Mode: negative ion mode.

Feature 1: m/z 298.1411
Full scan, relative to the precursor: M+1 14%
127.0505	100	C5H7N2O2-
84.0449	94	C4H6NO-
145.0610	71	C5H9N2O3-
236.1394	42	C12H18N3O2-
252.8941	26
298.1393	25	precursor
169.0974	24	C8H13N2O2-
174.0554	23	C10H8NO2-
109.0403	22	C5H5N2O-
101.0094	18
108.0725	17
80.0475	15
58.9735	14
Annotation: C13H20N3O5-; most likely C13H21N3O5 as [M-H]-. No structure assigned. Class: Carboxylic acids and derivatives. Retention 6.1 min. CE 35.

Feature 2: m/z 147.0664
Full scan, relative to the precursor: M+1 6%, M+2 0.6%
89.0239	100	C3H5O3-
73.0290	77	C3H5O2-
71.0134	64	C3H3O2-
43.0185	51	C2H3O-
44.9977	37	CHO2-
147.0655	33	precursor
58.9585	15
56.9428	13
61.9879	13
75.0446	12	C3H7O2-
99.0446	11	C5H7O2-
87.0083	10	C3H3O3-
41.0028	9	C2HO-
59.0134	9	C2H3O2-
Annotation: Ion formula C6H11O4-; adduct and structure open. Retention 5.4 min. CE 35.

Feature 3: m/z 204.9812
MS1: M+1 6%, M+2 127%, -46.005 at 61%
125.0238	100	C6H5O3-
79.9569	28
125.8726	22
114.9511	6
117.0132	5
69.0342	4
44.9978	3
158.9501	3
176.8969	3
129.1241	3
48.0754	3
Annotation: Ion formula C6H5O6S-; adduct and structure open. Retention 4.9 min. CE 35.

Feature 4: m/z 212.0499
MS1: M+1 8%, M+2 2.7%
63.9620	100
171.0225	83	C6H7N2O2S-
79.9807	73
41.0141	71
78.9729	51
61.9702	46
107.0610	31	C6H7N2-
131.0610	16	C8H7N2-
65.0656	14
92.0139	12
Annotation: C8H10N3O2S-; most likely C8H11N3O2S as [M-H]-. No structure assigned. Class: Benzene and substituted derivatives. Retention 5.4 min. CE 35.
Chance of each structure for C8H11N3O2S [M-H]-: N'-(4-aminophenyl)sulfonylethanimidamide, CC(N)=NS(=O)(=O)c1ccc(N)cc1: 0.44; N'-(3-sulfamoylphenyl)ethanimidamide, CC(N)=Nc1cccc(S(N)(=O)=O)c1: 0.04; something else: 0.52

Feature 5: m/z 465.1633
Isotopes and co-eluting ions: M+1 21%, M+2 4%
289.1294	100	C14H17N4O3-
113.0238	74	C5H5O3-
59.0134	62	C2H3O2-
71.0134	53	C3H3O2-
72.9926	47	C2HO3-
247.1078	45	C13H15N2O3-
85.0290	41	C4H5O2-
150.0540	34	C6H6N4O-•
331.1399	30	C16H19N4O4-
66.0093	27
262.1185	27	C13H16N3O3-
259.0824	25	C12H11N4O3-
75.0083	23	C2H3O3-
465.1614	23	precursor
Annotation: C20H25N4O9-; most likely C20H26N4O9 as [M-H]-. No structure assigned. Class: Organooxygen compounds. Retention 6.0 min. CE 35.

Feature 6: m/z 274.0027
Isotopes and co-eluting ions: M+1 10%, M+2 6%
150.0553	100	C8H8NO2-
93.0340	56	C6H5O-
194.0449	37	C9H8NO4-
274.0016	6	precursor
61.9880	5
92.0263	4
79.9570	4
89.0491	2
200.2533	2
69.0380	2
179.8396	2
215.8958	2
181.0087	2
Annotation: Ion formula C9H8NO7S-; adduct and structure open. Retention 5.6 min. CE 35.

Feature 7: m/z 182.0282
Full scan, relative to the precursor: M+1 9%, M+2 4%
182.0272	100	precursor
58.0294	54	C2H4NO-
140.0168	54	C6H6NOS-
139.0089	48	C6H5NOS-•
41.9981	26	CNO-
138.0012	18	C6H4NOS-
134.0240	9	C7H4NO2-
69.0342	7	C4H5O-
123.9983	5
78.0344	4	C5H4N-
41.0029	4	C2HO-
50.0032	4	C3N-
44.9978	4	CHO2-
80.0500	3	C5H6N-
Annotation: Ion formula C8H8NO2S-; adduct and structure open. Retention 5.0 min. CE 35.

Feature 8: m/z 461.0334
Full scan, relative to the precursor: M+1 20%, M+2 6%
230.0117	100	C8H8NO5S-
150.0552	52	C8H8NO2-
231.0149	3
79.9568	2
230.0325	1
151.0587	1
Annotation: Ion formula C16H17N2O10S2-; adduct and structure open. Retention 5.5 min. CE 35.

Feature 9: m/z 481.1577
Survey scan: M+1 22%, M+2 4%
290.1014	100	C15H16NO5-
275.0778	91	C12H11N4O4-
113.0238	81	C5H5O3-
305.1250	70	C16H19NO5-•
85.0290	50	C4H5O2-
59.0134	33	C2H3O2-
71.0134	30	C3H3O2-
95.0133	23	C5H3O2-
99.0082	19	C4H3O3-
175.0241	17	C6H7O6-
257.0673	14	C12H9N4O3-
481.1574	13	precursor
75.0083	11	C2H3O3-
87.0082	11	C3H3O3-
Annotation: C20H25N4O10-; most likely C20H26N4O10 as [M-H]-. No structure assigned. Class: Organooxygen compounds. Retention 6.0 min. CE 35.

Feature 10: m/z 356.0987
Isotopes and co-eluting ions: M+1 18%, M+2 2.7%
165.0423	100	C8H7NO3-•
113.0238	81	C5H5O3-
85.0290	53	C4H5O2-
180.0658	49	C9H10NO3-
59.0134	35	C2H3O2-
99.0082	25	C4H3O3-
71.0134	22	C3H3O2-
95.0133	21	C5H3O2-
75.0083	13	C2H3O3-
87.0082	11	C3H3O3-
57.0341	9	C3H5O-
117.0187	8	C4H5O4-
129.0186	7	C5H5O4-
122.0241	6	C6H4NO2-
Annotation: C15H18NO9-; most likely C15H19NO9 as [M-H]-. No structure assigned. Class: Organooxygen compounds. Retention 5.5 min. CE 35.
Chance of each structure for C15H19NO9 [M-H]-: 2-methoxyacetaminophen glucuronide, COc1cc(OC2OC(C(=O)O)C(O)C(O)C2O)ccc1NC(C)=O: 0.07; COc1cc(NC(C)=O)ccc1OC1OC(C(=O)O)C(O)C(O)C1O: 0.04; something else: 0.89

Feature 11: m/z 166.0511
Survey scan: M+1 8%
124.0397	100	C6H6NO2-
123.0319	67	C6H5NO2-•
166.0499	45	precursor
40.0189	14	C2H2N-
124.1214	14
41.9981	14	CNO-
58.0295	10	C2H4NO-
112.0669	9
42.0526	9
82.8872	8
64.0062	7
Annotation: Ion formula C8H8NO3-; adduct and structure open. Retention 4.9 min. CE 35.

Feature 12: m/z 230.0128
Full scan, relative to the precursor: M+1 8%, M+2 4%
150.0553	100	C8H8NO2-
107.0371	43	C6H5NO-•
79.9569	9
230.0119	5	precursor
108.0449	4	C6H6NO-
80.9647	1
Annotation: Ion formula C8H8NO5S-; adduct and structure open. Retention 5.6 min. CE 35.

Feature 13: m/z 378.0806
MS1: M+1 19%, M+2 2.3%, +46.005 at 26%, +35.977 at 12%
164.0351	100	C8H6NO3-
179.0586	81	C9H9NO3-•
378.0807	19	precursor
165.0429	18	C8H7NO3-•
180.0664	14	C9H10NO3-
202.0484	12	C9H9NNaO3-
71.0136	10	C3H3O2-
150.0558	10	C8H8NO2-
113.0241	9	C5H5O3-
178.0508	7	C9H8NO3-
178.0732	7
187.0249	6
85.0293	6	C4H5O2-
87.0086	5	C3H3O3-
Annotation: C15H17NNaO9-; most likely C15H19NO9 as [M+Na-2H]-. No structure assigned. This ion alone may not settle the call. Retention 5.6 min. CE 35.

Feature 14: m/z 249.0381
121.0289	100	C7H5O2-
174.9176	72
44.9977	45	CHO2-
192.9281	28
112.9850	27	C2H2NaO4-
202.9124	17
158.9227	16
68.9953	15	CH2NaO2-
181.0497	14	C9H9O4-
59.0134	13	C2H3O2-
119.0497	11	C8H7O-
220.9229	10
92.9196	9
123.0445	7	C7H7O2-
Annotation: C10H10NaO6-; most likely C9H10O4 as [M-H+HCOONa]-. No structure assigned. This ion alone may not settle the call. Retention 6.0 min. CE 35.

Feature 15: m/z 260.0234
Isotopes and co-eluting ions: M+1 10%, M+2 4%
165.0423	100	C8H7NO3-•
180.0658	53	C9H10NO3-
79.9569	27
122.0241	18	C6H4NO2-
260.0223	7	precursor
123.0319	3
80.9647	2
150.0188	2
137.0473	1
Annotation: Ion formula C9H10NO6S-; adduct and structure open. Class: Organic sulfuric acids and derivatives. Retention 5.8 min. CE 35.

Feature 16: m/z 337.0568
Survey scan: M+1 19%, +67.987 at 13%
161.0237	100	C9H5O3-
113.0238	32	C5H5O3-
85.0290	26	C4H5O2-
99.0080	10	C4H3O3-
59.0134	10	C2H3O2-
95.0133	8	C5H3O2-
71.0135	7	C3H3O2-
102.9483	6
100.9529	5
144.9429	5
57.0342	4	C3H5O-
325.2529	4
215.7606	4
112.9851	4
Annotation: Best formula C15H14O9 as [M-H]-; not identified further. Retention 6.1 min. CE 35.

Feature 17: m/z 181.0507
121.0288	100	C7H5O2-
44.9977	83	CHO2-
59.0134	47	C2H3O2-
92.9932	36
119.0495	33	C8H7O-
49.0035	23
92.9194	21
136.9829	15
93.0340	7	C6H5O-
41.0028	7	C2HO-
72.9927	5	C2HO3-
68.9953	4
90.9038	4
112.9850	4
Annotation: Ion formula C9H9O4-; adduct and structure open. Retention 5.9 min. CE 35.

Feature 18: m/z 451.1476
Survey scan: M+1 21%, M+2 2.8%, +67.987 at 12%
113.0237	100	C5H5O3-
85.0290	57	C4H5O2-
275.1134	50	C13H15N4O3-
260.0902	46	C12H12N4O3-•
59.0134	35	C2H3O2-
245.0669	34	C11H9N4O3-
95.0133	28	C5H3O2-
71.0134	25	C3H3O2-
99.0082	24	C4H3O3-
175.0239	14	C6H7O6-
153.0549	14	C8H9O3-
75.0083	13	C2H3O3-
87.0082	11	C3H3O3-
117.0186	10	C4H5O4-
Annotation: C19H23N4O9-; most likely C19H24N4O9 as [M-H]-. No structure assigned. Class: Organooxygen compounds. Retention 5.2 min. CE 35.
Chance of each structure for C19H24N4O9 [M-H]-: COc1cc(Cc2cnc(N)nc2N)cc(OC)c1OC1OC(C(=O)O)C(O)C(O)C1O (in silico): 0.09; COc1cc(Cc2cnc(N)nc2N)cc(OC2OC(C(=O)O)C(O)C(O)C2O)c1OC (in silico): 0.03; something else: 0.88

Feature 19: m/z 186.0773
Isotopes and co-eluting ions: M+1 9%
186.0764	100	precursor
43.0185	86	C2H3O-
102.0554	31	C4H8NO2-
41.0029	24	C2HO-
73.0293	12	C3H5O2-
86.0607	10	C4H8NO-
49.0157	8
71.0135	8	C3H3O2-
130.9220	7
68.0569	7
Annotation: C8H12NO4-; most likely C8H13NO4 as [M-H]-. No structure assigned. Retention 5.9 min. CE 35.

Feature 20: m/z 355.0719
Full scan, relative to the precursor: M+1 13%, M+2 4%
245.0669	100	C11H9N4O3-
260.0902	91	C12H12N4O3-•
275.1135	74	C13H15N4O3-
79.9569	63
355.0703	31	precursor
201.0772	25	C10H9N4O-
227.0564	14	C11H7N4O2-
159.0669	12	C8H7N4-
217.0715	6
203.0570	3
199.0618	3
276.1170	3
125.8725	3
246.0713	2
Annotation: C13H15N4O6S-; most likely C13H16N4O6S as [M-H]-. No structure assigned. Retention 5.9 min. CE 35.

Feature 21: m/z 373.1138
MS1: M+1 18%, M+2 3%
113.0238	100	C5H5O3-
85.0290	58	C4H5O2-
197.0811	42	C10H13O4-
182.0576	41	C9H10O4-•
59.0134	39	C2H3O2-
71.0134	29	C3H3O2-
99.0082	27	C4H3O3-
95.0133	25	C5H3O2-
75.0083	16	C2H3O3-
122.0367	15	C7H6O2-•
87.0083	14	C3H3O3-
175.0241	10	C6H7O6-
57.0341	9	C3H5O-
117.0188	9	C4H5O4-
Annotation: C16H21O10-; most likely C16H22O10 as [M-H]-. No structure assigned. Class: Organooxygen compounds. Retention 5.6 min. CE 35.

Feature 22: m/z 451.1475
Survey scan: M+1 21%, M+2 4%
113.0238	100	C5H5O3-
85.0290	62	C4H5O2-
245.0670	51	C11H9N4O3-
260.0903	49	C12H12N4O3-•
275.1136	43	C13H15N4O3-
59.0134	35	C2H3O2-
99.0082	29	C4H3O3-
71.0134	28	C3H3O2-
95.0133	26	C5H3O2-
75.0083	15	C2H3O3-
175.0240	15	C6H7O6-
87.0082	14	C3H3O3-
451.1461	10	precursor
117.0187	10	C4H5O4-
Annotation: C19H23N4O9-; most likely C19H24N4O9 as [M-H]-. No structure assigned. Class: Organooxygen compounds. Retention 5.6 min. CE 35.
Chance of each structure for C19H24N4O9 [M-H]-: COc1cc(Cc2cnc(N)nc2N)cc(OC)c1OC1OC(C(=O)O)C(O)C(O)C1O (in silico): 0.09; COc1cc(Cc2cnc(N)nc2N)cc(OC2OC(C(=O)O)C(O)C(O)C2O)c1OC (in silico): 0.03; something else: 0.88

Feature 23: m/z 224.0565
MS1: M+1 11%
100.0034	100	C3H2NO3-
108.0212	69	C6H4O2-•
96.9596	51
89.9164	50
123.0450	50	C7H7O2-
91.0186	31
201.8313	26
164.0347	24	C8H6NO3-
91.9116	24
69.9827	23
74.0242	22	C2H4NO2-
161.9413	20
Annotation: Ion formula C10H10NO5-; adduct and structure open. Retention 5.9 min. CE 35.

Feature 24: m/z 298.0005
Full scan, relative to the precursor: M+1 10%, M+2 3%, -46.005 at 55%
150.0553	100	C8H8NO2-
230.0118	24	C8H8NO5S-
107.0371	7
79.9569	7
149.0476	3
134.0241	2
151.0586	1
251.9935	1
108.0449	1
Annotation: Ion formula C9H9NNaO7S-; adduct and structure open. This ion alone may not settle the call. Retention 5.5 min. CE 35.

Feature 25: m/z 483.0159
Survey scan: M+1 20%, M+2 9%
230.0118	100	C8H8NO5S-
150.0553	64	C8H8NO2-
231.0149	3
79.9569	2
151.0587	2
230.0326	1
251.9938	1
Annotation: Ion formula C16H16N2NaO10S2-; adduct and structure open. This ion alone may not settle the call. Retention 5.5 min. CE 35.

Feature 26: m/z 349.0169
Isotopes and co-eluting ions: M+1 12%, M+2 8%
182.0272	100	C8H8NO2S-
121.9911	5	C2H4NO3S-
269.0589	2
140.0168	2
183.0302	1
261.9837	1
Annotation: C11H13N2O7S2-; most likely C11H14N2O7S2 as [M-H]-. No structure assigned. Class: Carboxylic acids and derivatives. Retention 5.5 min. CE 35.
Chance of each structure for C11H14N2O7S2 [M-H]-: CC(=O)Nc1ccc(OS(=O)(=O)O)c(SCC(N)C(=O)O)c1 (in silico): 0.16; NC(CSC(Cc1ccc(OS(=O)(=O)O)cc1)=NO)C(=O)O (in silico): 0.03; something else: 0.81

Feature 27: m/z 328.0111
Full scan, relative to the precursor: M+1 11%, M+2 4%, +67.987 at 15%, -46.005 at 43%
165.0429	100	C8H7NO3-•
180.0664	97	C9H10NO3-
260.0232	38
79.9571	28
142.9461	7
198.9362	7
114.9512	7
164.0351	6	C8H6NO3-
122.0245	6	C6H4NO2-
98.9565	6
179.0582	5
146.9616	3
323.2129	3
183.0416	3
Annotation: Ion formula C10H11NNaO8S-; adduct and structure open. Class: Organic sulfuric acids and derivatives. This ion alone may not settle the call. Retention 5.9 min. CE 35.

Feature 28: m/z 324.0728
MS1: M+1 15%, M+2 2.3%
113.0237	100	C5H5O3-
59.0134	87	C2H3O2-
72.9926	68	C2HO3-
193.0344	59	C6H9O7-
71.0134	48	C3H3O2-
85.0289	42	C4H5O2-
160.0397	42	C9H6NO2-
73.0290	38	C3H5O2-
148.0395	33	C8H6NO2-
132.0446	29	C8H6NO-
87.0085	27	C3H3O3-
147.0317	22	C8H5NO2-•
101.0238	22	C4H5O3-
132.9171	20
Annotation: C14H14NO8-; most likely C14H15NO8 as [M-H]-. No structure assigned. Retention 5.9 min. CE 35.

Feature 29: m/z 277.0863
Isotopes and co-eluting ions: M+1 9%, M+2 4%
79.9569	100
80.9647	48	HO3S-
124.0067	37	C2H6NO3S-
277.0850	28	precursor
106.9802	27	C2H3O3S-
192.8928	7
187.8806	7
121.0290	6	C7H5O2-
169.0974	6	C8H13N2O2-
84.0451	5	C4H6NO-
47.0033	5
109.8471	5
95.9592	5
136.9549	4	C2HO5S-
Annotation: C10H17N2O5S-; most likely C10H18N2O5S as [M-H]-. No structure assigned. Retention 6.1 min. CE 35.
Chance of each structure for C10H18N2O5S [M-H]-: O=C(CCCNC(=O)C1CC1)NCCS(=O)(=O)O (in silico): 0.07; C=C(C)C(=O)NCCCC(=O)NCCS(=O)(=O)O (in silico): 0.05; something else: 0.88

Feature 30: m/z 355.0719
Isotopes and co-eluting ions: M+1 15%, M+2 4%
79.9569	100
275.1136	59	C13H15N4O3-
260.0903	53	C12H12N4O3-•
245.0670	45	C11H9N4O3-
153.0550	32	C8H9O3-
138.0314	22	C7H6O3-•
80.9647	17	HO3S-
121.0513	15	C5H5N4-
355.0702	13	precursor
201.0770	11	C10H9N4O-
227.0568	6	C11H7N4O2-
159.0671	5	C8H7N4-
123.0081	5
230.9201	5
Annotation: C13H15N4O6S-; most likely C13H16N4O6S as [M-H]-. No structure assigned. Class: Organic sulfuric acids and derivatives. Retention 5.2 min. CE 35.

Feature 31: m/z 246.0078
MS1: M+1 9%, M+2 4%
166.0501	100	C8H8NO3-
124.0397	58	C6H6NO2-
123.0319	12	C6H5NO2-•
79.9569	5
246.0067	4	precursor
58.0294	1
Annotation: C8H8NO6S-; most likely C8H9NO6S as [M-H]-. No structure assigned. Class: Organic sulfuric acids and derivatives. Retention 5.0 min. CE 35.

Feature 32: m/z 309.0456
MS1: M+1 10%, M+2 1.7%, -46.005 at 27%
195.0513	100	C7H7N4O3-
112.9849	37	C2F3O2-
180.0279	35	C6H4N4O3-•
68.9953	29	CF3-
137.0222	8
110.0354	5	C4H4N3O-
75.0082	4	C2H3O3-
85.0292	2
116.9469	2
57.0342	2
156.1407	1
148.1862	1
276.1640	1
144.1116	1
Annotation: Ion formula C9H8F3N4O5-; adduct and structure open. Class: Imidazopyrimidines. This ion alone may not settle the call. Retention 5.8 min. CE 35.

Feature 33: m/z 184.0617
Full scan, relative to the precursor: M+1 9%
98.0242	100	C4H4NO2-
82.0293	20	C4H4NO-
112.0398	10	C5H6NO2-
41.9981	9	CNO-
84.0450	7	C4H6NO-
140.0708	6	C7H10NO2-
111.0321	3
76.8979	2
42.9584	2
Annotation: C8H10NO4-; most likely C8H11NO4 as [M-H]-. No structure assigned. Class: Carboxylic acids and derivatives. Retention 5.4 min. CE 35.
Chance of each structure for C8H11NO4 [M-H]-: 2-(2,5-dioxopyrrolidin-1-yl)butanoic acid, CCC(C(=O)O)N1C(=O)CCC1=O: 0.42; something else: 0.58

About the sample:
Species: Homo sapiens
Instrument: Thermo Orbitrap Fusion Lumos Tribrid
Sample: time: day 28 after CAR T infusion; clinical group: leukemia, short-term responder to CD19 CAR T therapy; treatment: CD19 CAR T cell therapy; method: reversed-phase negative; material: bone marrow serum; outcome: Short term responders
Data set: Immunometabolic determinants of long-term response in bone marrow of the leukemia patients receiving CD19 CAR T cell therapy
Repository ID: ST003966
